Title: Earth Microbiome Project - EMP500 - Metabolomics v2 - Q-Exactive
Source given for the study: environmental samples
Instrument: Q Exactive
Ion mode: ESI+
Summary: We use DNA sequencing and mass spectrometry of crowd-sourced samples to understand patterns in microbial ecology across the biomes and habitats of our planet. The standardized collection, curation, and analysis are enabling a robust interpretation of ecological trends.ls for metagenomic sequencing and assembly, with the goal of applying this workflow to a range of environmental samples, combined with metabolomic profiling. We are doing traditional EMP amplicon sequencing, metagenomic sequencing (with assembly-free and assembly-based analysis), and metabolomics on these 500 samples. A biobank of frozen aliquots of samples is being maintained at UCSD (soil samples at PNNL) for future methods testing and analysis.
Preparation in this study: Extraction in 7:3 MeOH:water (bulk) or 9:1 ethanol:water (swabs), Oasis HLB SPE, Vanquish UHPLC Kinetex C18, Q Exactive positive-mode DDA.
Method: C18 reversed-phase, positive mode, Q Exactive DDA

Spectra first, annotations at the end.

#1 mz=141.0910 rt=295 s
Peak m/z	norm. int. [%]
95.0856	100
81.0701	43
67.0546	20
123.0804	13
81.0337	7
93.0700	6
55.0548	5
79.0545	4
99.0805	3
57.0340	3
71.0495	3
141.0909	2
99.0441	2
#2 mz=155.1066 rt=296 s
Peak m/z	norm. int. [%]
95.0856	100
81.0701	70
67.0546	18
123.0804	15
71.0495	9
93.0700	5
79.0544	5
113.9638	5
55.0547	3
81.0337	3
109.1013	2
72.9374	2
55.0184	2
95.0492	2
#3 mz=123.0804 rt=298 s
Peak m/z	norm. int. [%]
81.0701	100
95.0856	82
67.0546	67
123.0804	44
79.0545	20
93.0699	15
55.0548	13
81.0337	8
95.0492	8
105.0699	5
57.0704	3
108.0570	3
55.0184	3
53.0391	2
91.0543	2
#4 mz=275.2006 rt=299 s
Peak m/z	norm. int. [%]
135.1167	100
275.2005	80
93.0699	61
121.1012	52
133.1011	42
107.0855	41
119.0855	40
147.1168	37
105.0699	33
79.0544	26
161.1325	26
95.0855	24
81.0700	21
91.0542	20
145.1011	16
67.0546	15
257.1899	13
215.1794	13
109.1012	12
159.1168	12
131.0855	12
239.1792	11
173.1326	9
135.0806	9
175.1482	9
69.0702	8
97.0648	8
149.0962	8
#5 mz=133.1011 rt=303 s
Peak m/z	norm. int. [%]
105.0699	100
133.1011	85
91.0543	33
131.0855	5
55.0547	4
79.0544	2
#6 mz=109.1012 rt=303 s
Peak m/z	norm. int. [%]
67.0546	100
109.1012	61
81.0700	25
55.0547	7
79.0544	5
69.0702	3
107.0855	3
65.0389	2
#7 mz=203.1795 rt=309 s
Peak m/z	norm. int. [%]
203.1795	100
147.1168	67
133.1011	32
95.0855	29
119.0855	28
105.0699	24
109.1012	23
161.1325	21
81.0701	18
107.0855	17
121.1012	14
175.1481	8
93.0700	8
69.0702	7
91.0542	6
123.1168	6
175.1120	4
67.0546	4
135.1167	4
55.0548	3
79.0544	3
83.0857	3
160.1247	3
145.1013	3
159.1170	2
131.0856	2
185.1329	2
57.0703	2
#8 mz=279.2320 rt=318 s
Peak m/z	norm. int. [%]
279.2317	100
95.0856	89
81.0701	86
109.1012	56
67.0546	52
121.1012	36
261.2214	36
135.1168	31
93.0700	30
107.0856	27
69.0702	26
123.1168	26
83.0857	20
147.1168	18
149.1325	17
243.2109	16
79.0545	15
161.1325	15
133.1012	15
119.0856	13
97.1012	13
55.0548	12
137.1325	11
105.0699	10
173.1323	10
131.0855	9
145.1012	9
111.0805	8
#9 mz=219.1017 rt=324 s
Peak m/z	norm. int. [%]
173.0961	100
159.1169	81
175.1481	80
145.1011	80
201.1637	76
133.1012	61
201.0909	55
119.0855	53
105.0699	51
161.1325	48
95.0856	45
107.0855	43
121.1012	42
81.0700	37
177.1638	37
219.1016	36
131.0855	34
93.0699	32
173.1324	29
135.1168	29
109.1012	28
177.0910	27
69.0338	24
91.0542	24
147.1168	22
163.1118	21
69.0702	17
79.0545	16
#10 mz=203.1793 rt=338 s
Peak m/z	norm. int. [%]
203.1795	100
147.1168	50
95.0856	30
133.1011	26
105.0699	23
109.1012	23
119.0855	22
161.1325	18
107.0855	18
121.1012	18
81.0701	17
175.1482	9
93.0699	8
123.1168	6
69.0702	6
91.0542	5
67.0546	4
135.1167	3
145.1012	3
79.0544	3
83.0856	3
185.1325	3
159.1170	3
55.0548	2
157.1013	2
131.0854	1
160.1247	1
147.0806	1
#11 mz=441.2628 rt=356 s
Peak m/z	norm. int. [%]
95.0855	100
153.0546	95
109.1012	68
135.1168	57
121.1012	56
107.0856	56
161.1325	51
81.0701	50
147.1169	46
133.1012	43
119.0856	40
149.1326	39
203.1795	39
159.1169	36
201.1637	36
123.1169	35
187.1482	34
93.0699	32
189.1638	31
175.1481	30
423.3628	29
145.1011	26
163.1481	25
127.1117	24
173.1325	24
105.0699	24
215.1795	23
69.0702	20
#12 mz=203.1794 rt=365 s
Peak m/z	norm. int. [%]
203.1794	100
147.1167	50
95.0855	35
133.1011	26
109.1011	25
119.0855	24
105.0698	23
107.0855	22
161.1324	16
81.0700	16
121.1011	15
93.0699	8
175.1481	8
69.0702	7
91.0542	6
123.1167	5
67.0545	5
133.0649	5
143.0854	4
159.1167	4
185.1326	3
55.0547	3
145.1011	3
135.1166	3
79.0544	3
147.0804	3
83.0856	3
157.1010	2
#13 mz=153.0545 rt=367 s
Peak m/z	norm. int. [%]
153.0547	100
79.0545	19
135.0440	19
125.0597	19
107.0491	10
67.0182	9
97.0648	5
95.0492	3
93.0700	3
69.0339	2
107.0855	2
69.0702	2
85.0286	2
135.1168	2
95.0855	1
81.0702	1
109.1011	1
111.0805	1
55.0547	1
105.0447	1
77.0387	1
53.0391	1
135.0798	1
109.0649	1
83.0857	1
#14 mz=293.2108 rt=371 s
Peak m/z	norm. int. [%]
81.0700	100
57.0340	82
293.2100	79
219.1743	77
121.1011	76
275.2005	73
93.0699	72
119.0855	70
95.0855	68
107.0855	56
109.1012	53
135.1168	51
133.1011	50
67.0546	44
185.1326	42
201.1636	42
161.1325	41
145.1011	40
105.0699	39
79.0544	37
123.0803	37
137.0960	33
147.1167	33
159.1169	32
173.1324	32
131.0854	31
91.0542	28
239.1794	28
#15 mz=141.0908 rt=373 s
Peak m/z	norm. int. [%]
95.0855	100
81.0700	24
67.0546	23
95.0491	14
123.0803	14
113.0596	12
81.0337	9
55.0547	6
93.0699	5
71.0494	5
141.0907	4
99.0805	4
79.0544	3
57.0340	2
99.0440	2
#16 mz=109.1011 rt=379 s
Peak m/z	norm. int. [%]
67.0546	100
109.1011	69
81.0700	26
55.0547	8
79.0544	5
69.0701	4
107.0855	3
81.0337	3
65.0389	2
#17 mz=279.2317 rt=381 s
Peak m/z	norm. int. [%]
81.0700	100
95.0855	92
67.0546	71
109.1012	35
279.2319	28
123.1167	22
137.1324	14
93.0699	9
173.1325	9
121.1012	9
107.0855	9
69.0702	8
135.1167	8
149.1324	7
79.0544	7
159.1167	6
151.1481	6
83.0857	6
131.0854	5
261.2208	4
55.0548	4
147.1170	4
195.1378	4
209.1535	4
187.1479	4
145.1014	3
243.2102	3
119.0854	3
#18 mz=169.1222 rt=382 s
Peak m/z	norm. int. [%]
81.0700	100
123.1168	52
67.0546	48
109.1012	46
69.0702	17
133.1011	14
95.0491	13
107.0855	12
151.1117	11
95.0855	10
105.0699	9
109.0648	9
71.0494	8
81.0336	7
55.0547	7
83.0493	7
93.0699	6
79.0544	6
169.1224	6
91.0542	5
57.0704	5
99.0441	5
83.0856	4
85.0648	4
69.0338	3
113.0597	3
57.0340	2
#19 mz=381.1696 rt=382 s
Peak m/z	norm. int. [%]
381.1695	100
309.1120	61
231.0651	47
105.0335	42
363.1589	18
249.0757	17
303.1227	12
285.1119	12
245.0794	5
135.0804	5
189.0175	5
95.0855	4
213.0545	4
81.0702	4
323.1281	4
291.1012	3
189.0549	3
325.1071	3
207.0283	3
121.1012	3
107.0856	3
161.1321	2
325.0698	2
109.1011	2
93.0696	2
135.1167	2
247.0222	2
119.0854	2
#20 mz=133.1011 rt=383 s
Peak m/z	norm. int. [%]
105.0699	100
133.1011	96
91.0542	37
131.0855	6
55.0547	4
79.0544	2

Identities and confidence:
1 (141.0910): Composition C8H13O2+; not identified further.
Annotated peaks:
55.0548 = C4H7+ loss of C4H6O2
67.0546 = C5H7+ loss of C3H6O2
79.0545 = C6H7+ loss of C2H6O2
81.0337 = C5H5O+ loss of C3H8O
81.0701 = C6H9+ loss of C2H4O2
93.0700 = C7H9+ loss of CH4O2
95.0856 = C7H11+ loss of CH2O2
123.0804 = C8H11O+ loss of H2O
141.0909 = precursor
2 (155.1066): Composition C9H15O2+; not identified further. Estimated probability 1.00.
Annotated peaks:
67.0546 = C5H7+ loss of C4H8O2
71.0495 = C4H7O+ loss of C5H8O
79.0544 = C6H7+ loss of C3H8O2
81.0701 = C6H9+ loss of C3H6O2
93.0700 = C7H9+ loss of C2H6O2
95.0856 = C7H11+ loss of C2H4O2
123.0804 = C8H11O+ loss of CH4O
3 (123.0804): Composition C8H11O+; not identified further. Class: Phenols.
Annotated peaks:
55.0548 = C4H7+ loss of C4H4O
67.0546 = C5H7+ loss of C3H4O
79.0545 = C6H7+ loss of C2H4O
81.0337 = C5H5O+ loss of C3H6
81.0701 = C6H9+ loss of C2H2O
93.0699 = C7H9+ loss of CH2O
95.0492 = C6H7O+ loss of C2H4
95.0856 = C7H11+ loss of CO
105.0699 = C8H9+ loss of H2O
123.0804 = precursor
4 (275.2006): Composition C18H27O2+; not identified further. Class: Fatty Acyls.
Annotated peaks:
67.0546 = C5H7+
69.0702 = C5H9+
79.0544 = C6H7+
81.0700 = C6H9+
91.0542 = C7H7+
93.0699 = C7H9+
95.0855 = C7H11+
97.0648 = C6H9O+
105.0699 = C8H9+
107.0855 = C8H11+
109.1012 = C8H13+
119.0855 = C9H11+
131.0855 = C10H11+
133.1011 = C10H13+
135.0806 = C9H11O+
135.1167 = C10H15+
145.1011 = C11H13+
147.1168 = C11H15+
149.0962 = C10H13O+
159.1168 = C12H15+
161.1325 = C12H17+
173.1326 = C13H17+
175.1482 = C13H19+
215.1794 = C16H23+ loss of C2H4O2
239.1792 = C18H23+ loss of 2 H2O
257.1899 = C18H25O+ loss of H2O
275.2005 = precursor
5 (133.1011): Composition C10H13+; not identified further. Estimated probability 1.00.
Annotated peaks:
91.0543 = C7H7+ loss of C3H6
105.0699 = C8H9+ loss of C2H4
133.1011 = precursor
6 (109.1012): Composition C8H13+; not identified further.
Annotated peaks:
55.0547 = C4H7+ loss of C4H6
67.0546 = C5H7+ loss of C3H6
79.0544 = C6H7+ loss of C2H6
81.0700 = C6H9+ loss of C2H4
109.1012 = precursor
7 (203.1795): Composition C15H23+; not identified further.
Annotated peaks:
55.0548 = C4H7+
67.0546 = C5H7+
69.0702 = C5H9+
79.0544 = C6H7+
81.0701 = C6H9+
83.0857 = C6H11+
91.0542 = C7H7+
93.0700 = C7H9+
95.0855 = C7H11+
105.0699 = C8H9+ loss of C7H14
107.0855 = C8H11+ loss of C7H12
109.1012 = C8H13+ loss of C7H10
119.0855 = C9H11+ loss of C6H12
123.1168 = C9H15+ loss of C6H8
133.1011 = C10H13+ loss of C5H10
135.1167 = C10H15+ loss of C5H8
147.1168 = C11H15+ loss of C4H8
161.1325 = C12H17+ loss of C3H6
175.1481 = C13H19+ loss of C2H4
203.1795 = precursor
8 (279.2320): Composition C18H31O2+; not identified further. Estimated probability 1.00.
Annotated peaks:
55.0548 = C4H7+
67.0546 = C5H7+
69.0702 = C5H9+
79.0545 = C6H7+
81.0701 = C6H9+
83.0857 = C6H11+
93.0700 = C7H9+
95.0856 = C7H11+
97.1012 = C7H13+
105.0699 = C8H9+
107.0856 = C8H11+
109.1012 = C8H13+
111.0805 = C7H11O+
119.0856 = C9H11+
123.1168 = C9H15+
131.0855 = C10H11+
133.1012 = C10H13+
135.1168 = C10H15+
137.1325 = C10H17+
145.1012 = C11H13+
147.1168 = C11H15+
149.1325 = C11H17+
161.1325 = C12H17+
243.2109 = C18H27+ loss of 2 H2O
261.2214 = C18H29O+ loss of H2O
279.2317 = precursor
9 (219.1017): Composition C13H15O3+; not identified further. Estimated probability 0.99.
Annotated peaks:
69.0338 = C4H5O+
69.0702 = C5H9+
79.0545 = C6H7+
81.0700 = C6H9+
91.0542 = C7H7+
93.0699 = C7H9+
95.0856 = C7H11+
105.0699 = C8H9+
107.0855 = C8H11+
119.0855 = C9H11+
131.0855 = C10H11+ loss of C3H4O3
133.1012 = C10H13+ loss of C3H2O3
135.1168 = C10H15+ loss of C3O3
145.1011 = C11H13+ loss of C2H2O3
147.1168 = C11H15+ loss of C2O3
163.1118 = C11H15O+ loss of C2O2
173.0961 = C12H13O+ loss of CH2O2
177.0910 = C11H13O2+ loss of C2H2O
201.0909 = C13H13O2+ loss of H2O
219.1016 = precursor
10 (203.1793): Composition C15H23+; not identified further.
Annotated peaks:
55.0548 = C4H7+
67.0546 = C5H7+
69.0702 = C5H9+
79.0544 = C6H7+
81.0701 = C6H9+
83.0856 = C6H11+
91.0542 = C7H7+
93.0699 = C7H9+
95.0856 = C7H11+
105.0699 = C8H9+ loss of C7H14
107.0855 = C8H11+ loss of C7H12
109.1012 = C8H13+ loss of C7H10
119.0855 = C9H11+ loss of C6H12
123.1168 = C9H15+ loss of C6H8
133.1011 = C10H13+ loss of C5H10
135.1167 = C10H15+ loss of C5H8
145.1012 = C11H13+ loss of C4H10
147.1168 = C11H15+ loss of C4H8
159.1170 = C12H15+ loss of C3H8
161.1325 = C12H17+ loss of C3H6
175.1482 = C13H19+ loss of C2H4
203.1795 = precursor
11 (441.2628): Composition C27H37O5+; not identified further.
Annotated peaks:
69.0702 = C5H9+
81.0701 = C6H9+
93.0699 = C7H9+
95.0855 = C7H11+
105.0699 = C8H9+
107.0856 = C8H11+
109.1012 = C8H13+
119.0856 = C9H11+
123.1169 = C9H15+
127.1117 = C8H15O+
133.1012 = C10H13+
135.1168 = C10H15+
145.1011 = C11H13+
147.1169 = C11H15+
149.1326 = C11H17+
153.0546 = C8H9O3+
159.1169 = C12H15+
161.1325 = C12H17+
163.1481 = C12H19+
173.1325 = C13H17+
175.1481 = C13H19+
187.1482 = C14H19+
189.1638 = C14H21+
201.1637 = C15H21+
203.1795 = C15H23+
215.1795 = C16H23+
12 (203.1794): Composition C15H23+; not identified further.
Annotated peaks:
55.0547 = C4H7+
67.0545 = C5H7+
69.0702 = C5H9+
79.0544 = C6H7+
81.0700 = C6H9+
83.0856 = C6H11+
91.0542 = C7H7+
93.0699 = C7H9+
95.0855 = C7H11+
105.0698 = C8H9+ loss of C7H14
107.0855 = C8H11+ loss of C7H12
109.1011 = C8H13+ loss of C7H10
119.0855 = C9H11+ loss of C6H12
123.1167 = C9H15+ loss of C6H8
133.1011 = C10H13+ loss of C5H10
135.1166 = C10H15+ loss of C5H8
145.1011 = C11H13+ loss of C4H10
147.1167 = C11H15+ loss of C4H8
159.1167 = C12H15+ loss of C3H8
161.1324 = C12H17+ loss of C3H6
175.1481 = C13H19+ loss of C2H4
203.1794 = precursor
13 (153.0545): Composition C8H9O3+; not identified further. Estimated probability 1.00.
Annotated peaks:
55.0547 = C4H7+ loss of C4H2O3
67.0182 = C4H3O+ loss of C4H6O2
69.0339 = C4H5O+ loss of C4H4O2
69.0702 = C5H9+ loss of C3O3
79.0545 = C6H7+ loss of C2H2O3
81.0702 = C6H9+ loss of C2O3
85.0286 = C4H5O2+ loss of C4H4O
95.0492 = C6H7O+ loss of C2H2O2
97.0648 = C6H9O+ loss of C2O2
107.0491 = C7H7O+ loss of CH2O2
125.0597 = C7H9O2+ loss of CO
135.0440 = C8H7O2+ loss of H2O
153.0547 = precursor
14 (293.2108): Composition C18H29O3+; not identified further. Estimated probability 1.00.
Annotated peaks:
57.0340 = C3H5O+
67.0546 = C5H7+
79.0544 = C6H7+
81.0700 = C6H9+
91.0542 = C7H7+
93.0699 = C7H9+
95.0855 = C7H11+
105.0699 = C8H9+
107.0855 = C8H11+
109.1012 = C8H13+
119.0855 = C9H11+
123.0803 = C8H11O+
131.0854 = C10H11+
133.1011 = C10H13+
135.1168 = C10H15+
137.0960 = C9H13O+
145.1011 = C11H13+
147.1167 = C11H15+
159.1169 = C12H15+
161.1325 = C12H17+
173.1324 = C13H17+
201.1636 = C15H21+ loss of C3H8O3
219.1743 = C15H23O+ loss of C3H6O2
239.1794 = C18H23+ loss of 3 H2O
275.2005 = C18H27O2+ loss of H2O
293.2100 = precursor
15 (141.0908): Composition C8H13O2+; not identified further.
Annotated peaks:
55.0547 = C4H7+ loss of C4H6O2
67.0546 = C5H7+ loss of C3H6O2
71.0494 = C4H7O+ loss of C4H6O
81.0337 = C5H5O+ loss of C3H8O
81.0700 = C6H9+ loss of C2H4O2
93.0699 = C7H9+ loss of CH4O2
95.0491 = C6H7O+ loss of C2H6O
95.0855 = C7H11+ loss of CH2O2
113.0596 = C6H9O2+ loss of C2H4
123.0803 = C8H11O+ loss of H2O
141.0907 = precursor
16 (109.1011): Composition C8H13+; not identified further. Estimated probability 1.00.
Annotated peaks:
55.0547 = C4H7+ loss of C4H6
67.0546 = C5H7+ loss of C3H6
79.0544 = C6H7+ loss of C2H6
81.0700 = C6H9+ loss of C2H4
109.1011 = precursor
17 (279.2317): Composition C18H31O2+; not identified further. Class: Fatty Acyls.
Annotated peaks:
55.0548 = C4H7+
67.0546 = C5H7+
69.0702 = C5H9+
79.0544 = C6H7+
81.0700 = C6H9+
83.0857 = C6H11+
93.0699 = C7H9+
95.0855 = C7H11+
107.0855 = C8H11+
109.1012 = C8H13+
123.1167 = C9H15+
131.0854 = C10H11+
135.1167 = C10H15+
137.1324 = C10H17+
147.1170 = C11H15+
149.1324 = C11H17+
151.1481 = C11H19+
195.1378 = C12H19O2+ loss of C6H12
261.2208 = C18H29O+ loss of H2O
279.2319 = precursor
18 (169.1222): Composition C10H17O2+; not identified further. Estimated probability 1.00.
Annotated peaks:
55.0547 = C4H7+
57.0704 = C4H9+
67.0546 = C5H7+
69.0702 = C5H9+
71.0494 = C4H7O+ loss of C6H10O
79.0544 = C6H7+ loss of C4H10O2
81.0336 = C5H5O+ loss of C5H12O
81.0700 = C6H9+ loss of C4H8O2
83.0493 = C5H7O+ loss of C5H10O
91.0542 = C7H7+ loss of C3H10O2
93.0699 = C7H9+ loss of C3H8O2
95.0491 = C6H7O+ loss of C4H10O
95.0855 = C7H11+ loss of C3H6O2
99.0441 = C5H7O2+ loss of C5H10
105.0699 = C8H9+ loss of C2H8O2
107.0855 = C8H11+ loss of C2H6O2
109.0648 = C7H9O+ loss of C3H8O
109.1012 = C8H13+ loss of C2H4O2
123.1168 = C9H15+ loss of CH2O2
133.1011 = C10H13+ loss of 2 H2O
151.1117 = C10H15O+ loss of H2O
169.1224 = precursor
19 (381.1696): Composition C23H25O5+; not identified further. Class: Benzene and substituted derivatives.
Annotated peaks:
81.0702 = C6H9+
95.0855 = C7H11+
105.0335 = C7H5O+
107.0856 = C8H11+
135.0804 = C9H11O+
161.1321 = C12H17+
189.0549 = C11H9O3+
207.0283 = C10H7O5+
213.0545 = C13H9O3+
231.0651 = C13H11O4+
249.0757 = C13H13O5+
285.1119 = C17H17O4+ loss of C6H8O
291.1012 = C19H15O3+ loss of C4H10O2
303.1227 = C17H19O5+ loss of C6H6
309.1120 = C19H17O4+ loss of C4H8O
323.1281 = C20H19O4+ loss of C3H6O
325.1071 = C19H17O5+ loss of C4H8
363.1589 = C23H23O4+ loss of H2O
381.1695 = precursor
20 (133.1011): Composition C10H13+; not identified further. Estimated probability 1.00.
Annotated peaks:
91.0542 = C7H7+ loss of C3H6
105.0699 = C8H9+ loss of C2H4
133.1011 = precursor
